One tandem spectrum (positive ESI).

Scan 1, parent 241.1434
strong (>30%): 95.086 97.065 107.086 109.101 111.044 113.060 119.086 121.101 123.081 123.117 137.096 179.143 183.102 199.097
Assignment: Ion C13H21O4+, likely [M+H]+ of C13H20O4; structure open. RT 3.7 min.

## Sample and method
Organism: Mus musculus
Mass spectrometer: Q Exactive
Sample: treatment: mono-colonized with Clostridium scindens; material: feces
Title: Mono-Colonized GF Reporter Mice
Keywords: Germ-free, Mouse
